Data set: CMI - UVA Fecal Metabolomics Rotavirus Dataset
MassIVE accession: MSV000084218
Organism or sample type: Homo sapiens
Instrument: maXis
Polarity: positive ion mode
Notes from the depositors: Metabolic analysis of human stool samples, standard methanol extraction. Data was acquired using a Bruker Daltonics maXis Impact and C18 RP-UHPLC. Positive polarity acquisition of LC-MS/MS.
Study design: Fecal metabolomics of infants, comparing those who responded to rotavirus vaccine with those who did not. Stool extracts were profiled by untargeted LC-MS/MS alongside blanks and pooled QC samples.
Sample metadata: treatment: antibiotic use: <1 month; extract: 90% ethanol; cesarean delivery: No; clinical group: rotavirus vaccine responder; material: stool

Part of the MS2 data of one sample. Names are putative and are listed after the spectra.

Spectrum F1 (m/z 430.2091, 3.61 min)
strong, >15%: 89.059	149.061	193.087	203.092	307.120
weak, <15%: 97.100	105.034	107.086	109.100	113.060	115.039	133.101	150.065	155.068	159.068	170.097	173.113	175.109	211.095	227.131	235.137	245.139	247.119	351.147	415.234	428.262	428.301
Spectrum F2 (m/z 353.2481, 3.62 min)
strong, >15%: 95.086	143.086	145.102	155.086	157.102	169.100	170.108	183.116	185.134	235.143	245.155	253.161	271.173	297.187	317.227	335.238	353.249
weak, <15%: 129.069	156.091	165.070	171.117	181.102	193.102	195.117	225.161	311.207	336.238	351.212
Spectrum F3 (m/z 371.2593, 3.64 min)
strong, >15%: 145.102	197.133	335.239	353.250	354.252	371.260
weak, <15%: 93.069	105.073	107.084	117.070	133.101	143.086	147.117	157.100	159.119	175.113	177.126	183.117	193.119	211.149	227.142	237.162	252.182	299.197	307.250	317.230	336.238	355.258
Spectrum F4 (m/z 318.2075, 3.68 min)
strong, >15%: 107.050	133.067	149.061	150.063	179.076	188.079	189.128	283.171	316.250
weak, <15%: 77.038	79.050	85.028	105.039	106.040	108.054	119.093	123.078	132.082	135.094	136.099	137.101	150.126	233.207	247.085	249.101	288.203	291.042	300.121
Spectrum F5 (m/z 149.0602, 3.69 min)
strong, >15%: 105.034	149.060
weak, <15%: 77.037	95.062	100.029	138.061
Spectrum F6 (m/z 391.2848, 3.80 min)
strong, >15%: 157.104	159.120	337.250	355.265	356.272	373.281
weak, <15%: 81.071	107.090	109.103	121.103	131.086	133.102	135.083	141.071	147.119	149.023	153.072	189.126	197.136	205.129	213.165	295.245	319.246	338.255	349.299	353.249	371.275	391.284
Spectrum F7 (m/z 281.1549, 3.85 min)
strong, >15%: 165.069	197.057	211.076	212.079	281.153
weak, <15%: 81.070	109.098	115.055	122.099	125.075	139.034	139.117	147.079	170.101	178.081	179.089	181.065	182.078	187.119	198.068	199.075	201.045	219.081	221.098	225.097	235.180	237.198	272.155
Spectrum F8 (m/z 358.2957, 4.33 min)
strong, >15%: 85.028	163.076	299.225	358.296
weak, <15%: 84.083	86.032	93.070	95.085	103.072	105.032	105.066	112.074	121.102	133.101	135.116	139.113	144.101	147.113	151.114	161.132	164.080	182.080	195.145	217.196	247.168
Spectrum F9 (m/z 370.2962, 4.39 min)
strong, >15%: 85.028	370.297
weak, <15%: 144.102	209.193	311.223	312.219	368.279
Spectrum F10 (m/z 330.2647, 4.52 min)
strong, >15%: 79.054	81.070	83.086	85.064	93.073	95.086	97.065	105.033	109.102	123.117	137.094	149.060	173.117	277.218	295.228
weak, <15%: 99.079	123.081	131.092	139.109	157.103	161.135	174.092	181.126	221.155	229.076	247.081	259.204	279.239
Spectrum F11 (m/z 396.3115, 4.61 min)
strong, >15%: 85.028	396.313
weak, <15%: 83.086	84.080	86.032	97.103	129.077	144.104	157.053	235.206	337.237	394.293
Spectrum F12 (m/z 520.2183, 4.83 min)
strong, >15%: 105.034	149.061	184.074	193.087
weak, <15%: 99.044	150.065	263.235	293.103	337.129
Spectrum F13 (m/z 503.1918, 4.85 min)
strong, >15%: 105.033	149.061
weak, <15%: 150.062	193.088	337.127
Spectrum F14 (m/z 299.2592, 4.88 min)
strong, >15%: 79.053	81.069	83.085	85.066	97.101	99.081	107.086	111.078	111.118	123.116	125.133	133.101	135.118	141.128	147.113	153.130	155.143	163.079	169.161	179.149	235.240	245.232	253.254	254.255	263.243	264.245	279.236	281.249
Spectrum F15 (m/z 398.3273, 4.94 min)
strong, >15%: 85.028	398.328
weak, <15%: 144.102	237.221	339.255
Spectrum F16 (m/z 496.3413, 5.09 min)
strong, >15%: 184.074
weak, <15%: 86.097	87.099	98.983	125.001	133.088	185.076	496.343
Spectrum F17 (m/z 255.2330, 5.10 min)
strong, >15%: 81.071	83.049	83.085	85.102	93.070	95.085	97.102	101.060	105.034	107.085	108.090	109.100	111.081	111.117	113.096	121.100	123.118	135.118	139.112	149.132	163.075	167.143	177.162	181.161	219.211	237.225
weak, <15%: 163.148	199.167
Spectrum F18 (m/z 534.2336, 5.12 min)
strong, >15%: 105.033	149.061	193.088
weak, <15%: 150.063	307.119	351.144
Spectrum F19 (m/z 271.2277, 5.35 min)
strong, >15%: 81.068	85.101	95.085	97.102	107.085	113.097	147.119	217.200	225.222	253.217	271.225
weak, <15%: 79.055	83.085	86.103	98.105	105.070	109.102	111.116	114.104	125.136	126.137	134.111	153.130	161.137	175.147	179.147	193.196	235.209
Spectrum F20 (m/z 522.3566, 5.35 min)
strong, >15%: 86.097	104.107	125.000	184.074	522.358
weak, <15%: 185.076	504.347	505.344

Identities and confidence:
F1 (430.2091): C20H32NO9+; most likely C20H28O9 as [M+NH4]+. No structure assigned. Likely class: Benzene and substituted derivatives.
Peaks:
105.034 C7H5O+
107.086 C8H11+
113.060 C6H9O2+
115.039 C5H7O3+
133.101 C10H13+
149.061 C9H9O2+
170.097 C12H12N+
193.087 C11H13O3+
203.092 C9H15O5+
245.139 C12H21O5+
247.119 C11H19O6+
Structure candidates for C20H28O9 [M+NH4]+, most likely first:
0.12 O=C(CCCC(=O)OCCOCCOC(=O)c1ccccc1)OCCOCCO (in silico)
0.88 other
F2 (353.2481): The ion is C24H33O2+. Likely class: Steroids and steroid derivatives.
Peaks:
95.086 C7H11+
129.069 C10H9+
143.086 C11H11+
145.102 C11H13+
155.086 C12H11+
157.102 C12H13+
165.070 C13H9+
171.117 C13H15+
181.102 C14H13+
183.116 C14H15+
193.102 C15H13+
195.117 C15H15+
245.155 C16H21O2+
317.227 C24H29+ (loss of 2 H2O)
335.238 C24H31O+ (loss of H2O)
353.249 precursor
F3 (371.2593): The ion is C24H35O3+.
Peaks:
117.070 C9H9+
133.101 C10H13+
143.086 C11H11+
145.102 C11H13+
147.117 C11H15+
183.117 C14H15+
197.133 C15H17+
211.149 C16H19+
335.239 C24H31O+ (loss of 2 H2O)
353.250 C24H33O2+ (loss of H2O)
371.260 precursor
F4 (318.2075): The ion is C19H28NO3+.
Peaks:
77.038 C6H5+
85.028 C4H5O2+
107.050 C7H7O+
189.128 C13H17O+
283.171 C19H23O2+ (loss of H2O + NH3)
F5 (149.0602): C9H9O2+; most likely C9H8O2 as [M+H]+. No structure assigned.
Peaks:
105.034 C7H5O+ (loss of C2H4O)
149.060 precursor
Structure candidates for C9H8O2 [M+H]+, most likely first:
0.19 Cinnamic acid, O=C(O)C=Cc1ccccc1
0.07 Vinyl benzoate, C=COC(=O)c1ccccc1
0.74 other
F6 (391.2848): The ion is C24H39O4+. Likely class: Steroids and steroid derivatives.
Peaks:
131.086 C10H11+
133.102 C10H13+
141.071 C11H9+
213.165 C16H21+
355.265 C24H35O2+ (loss of 2 H2O)
356.272 C24H36O2+•
391.284 precursor
F7 (281.1549): The ion is C19H21O2+.
Peaks:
81.070 C6H9+
115.055 C9H7+
165.069 C13H9+
181.065 C13H9O+
198.068 C13H10O2+•
211.076 C14H11O2+ (loss of C5H10)
219.081 C16H11O+ (loss of C3H10O)
281.153 precursor
Structure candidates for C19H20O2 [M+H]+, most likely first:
0.33 4-O-Methylhonokiol, C=CCc1ccc(O)c(-c2ccc(OC)c(CC=C)c2)c1
0.06 2-(2-methoxy-5-prop-2-enylphenyl)-4-prop-2-enylphenol, C=CCc1ccc(O)c(-c2cc(CC=C)ccc2OC)c1
0.04 4-(4-methoxy-3-prop-2-enylphenyl)-2-prop-2-enylphenol, C=CCc1cc(-c2ccc(OC)c(CC=C)c2)ccc1O
0.57 other
F8 (358.2957): Fragments are those of a acylcarnitine. Mass fits CAR 13:0, C20H39NO4, as [M+H]+.
Peaks:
85.028 C4H5O2+
93.070 C7H9+
95.085 C7H11+
121.102 C9H13+
133.101 C10H13+
135.116 C10H15+
139.113 C9H15O+
144.101 C7H14NO2+
161.132 C12H17+
163.076 C10H11O2+
358.296 precursor
F9 (370.2962): acylcarnitine; CAR 14:1; C21H39NO4; [M+H]+.
Peaks:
85.028 C4H5O2+
144.102 C7H14NO2+
311.223 C18H31O4+ (loss of C3H9N)
370.297 precursor
F10 (330.2647): C18H36NO4+; most likely C18H32O4 as [M+NH4]+. No structure assigned.
Peaks:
79.054 C6H7+
81.070 C6H9+
83.086 C6H11+
85.064 C5H9O+
95.086 C7H11+
97.065 C6H9O+
105.033 C7H5O+
109.102 C8H13+
123.081 C8H11O+
123.117 C9H15+
149.060 C9H9O2+
173.117 C9H17O3+
277.218 C18H29O2+ (loss of 2 H2O + NH3)
295.228 C18H31O3+ (loss of H2O + NH3)
F11 (396.3115): Fragments are those of a acylcarnitine. Mass fits CAR 16:2, C23H41NO4, as [M+H]+.
Peaks:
83.086 C6H11+
85.028 C4H5O2+
235.206 C16H27O+
337.237 C20H33O4+ (loss of C3H9N)
396.313 precursor
F12 (520.2183): C26H34NO10+; most likely C26H30O10 as [M+NH4]+. No structure assigned. Likely class: Benzene and substituted derivatives.
Peaks:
99.044 C5H7O2+
105.034 C7H5O+
149.061 C9H9O2+
184.074 C9H12O4+•
193.087 C11H13O3+
293.103 C15H17O6+
337.129 C17H21O7+
Structure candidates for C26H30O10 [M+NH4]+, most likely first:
0.23 O=C(CCC(=O)OCCOCCOC(=O)c1ccccc1)OCCOCCOC(=O)c1ccccc1 (in silico)
0.77 other
F13 (503.1918): C26H31O10+; most likely C26H30O10 as [M+H]+. No structure assigned. Likely class: Benzene and substituted derivatives.
Peaks:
105.033 C7H5O+
149.061 C9H9O2+
Structure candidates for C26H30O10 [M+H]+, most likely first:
0.22 O=C(CCC(=O)OCCOCCOC(=O)c1ccccc1)OCCOCCOC(=O)c1ccccc1 (in silico)
0.78 other
F14 (299.2592): The ion is best explained as C18H35O3+.
Peaks:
81.069 C6H9+
83.085 C6H11+
85.066 C5H9O+
97.101 C7H13+
99.081 C6H11O+
107.086 C8H11+
111.118 C8H15+
123.116 C9H15+
125.133 C9H17+
133.101 C10H13+
135.118 C10H15+
141.128 C9H17O+
155.143 C10H19O+
253.254 C17H33O+ (loss of CH2O2)
281.249 C18H33O2+ (loss of H2O)
F15 (398.3273): CAR 16:1, C23H43NO4, [M+H]+; acylcarnitine by its class-specific fragments. Double-bond position and branching are not determined.
Peaks:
85.028 C4H5O2+
144.102 C7H14NO2+
237.221 C16H29O+
339.255 C20H35O4+ (loss of C3H9N)
398.328 precursor
F16 (496.3413): The ion is C24H51NO7P+. Likely class: Glycerophospholipids.
Peaks:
86.097 C5H12N+
125.001 C2H6O4P+
184.074 C5H15NO4P+
496.343 precursor
F17 (255.2330): The ion is C16H31O2+. Likely class: Fatty Acyls.
Peaks:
81.071 C6H9+
83.049 C5H7O+
83.085 C6H11+
85.102 C6H13+
93.070 C7H9+
97.102 C7H13+
101.060 C5H9O2+
107.085 C8H11+
111.081 C7H11O+
111.117 C8H15+
113.096 C7H13O+
123.118 C9H15+
135.118 C10H15+
139.112 C9H15O+
167.143 C11H19O+ (loss of C5H12O)
219.211 C16H27+ (loss of 2 H2O)
F18 (534.2336): C27H36NO10+; most likely C27H32O10 as [M+NH4]+. No structure assigned. Likely class: Benzene and substituted derivatives.
Peaks:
105.033 C7H5O+
149.061 C9H9O2+
307.119 C16H19O6+
351.144 C18H23O7+
Structure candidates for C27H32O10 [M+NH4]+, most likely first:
0.20 O=C(CCCC(=O)OCCOCCOC(=O)c1ccccc1)OCCOCCOC(=O)c1ccccc1 (in silico)
0.80 other
F19 (271.2277): The ion is C16H31O3+.
Peaks:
79.055 C6H7+
83.085 C6H11+
85.101 C6H13+
95.085 C7H11+
97.102 C7H13+
105.070 C8H9+
107.085 C8H11+
109.102 C8H13+
111.116 C8H15+
113.097 C7H13O+
193.196 C14H25+ (loss of C2H6O3)
225.222 C15H29O+ (loss of CH2O2)
253.217 C16H29O2+ (loss of H2O)
271.225 precursor
F20 (522.3566): [M+H]+ of LPC 18:1, C26H52NO7P (rule-based lipid annotation).
Peaks:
86.097 C5H12N+
104.107 C5H14NO+
125.000 C2H6O4P+
184.074 C5H15NO4P+
504.347 C26H51NO6P+ (loss of H2O)
522.358 precursor
